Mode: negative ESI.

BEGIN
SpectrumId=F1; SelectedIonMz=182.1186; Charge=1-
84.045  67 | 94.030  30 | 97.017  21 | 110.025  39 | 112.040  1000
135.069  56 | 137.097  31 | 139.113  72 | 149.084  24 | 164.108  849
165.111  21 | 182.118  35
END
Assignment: C10H16NO2-; most likely C10H17NO2 as [M-H]-. No structure assigned. CE 27.5.
Peaks:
m/z 182.118 C10H16NO2- (precursor)
m/z 164.108 C10H14NO- (loss of H2O)
m/z 139.113 C9H15O- (loss of HNCO)
m/z 112.040 C5H6NO2- (loss of C5H10)
m/z 84.045 C4H6NO- (loss of C6H10O)

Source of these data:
Study organism: Sedum alfredii
Mass spectrometer: Q Exactive
Dataset: Reference metabolome of Sedum alfredii, several tissues, redundant spectra removed
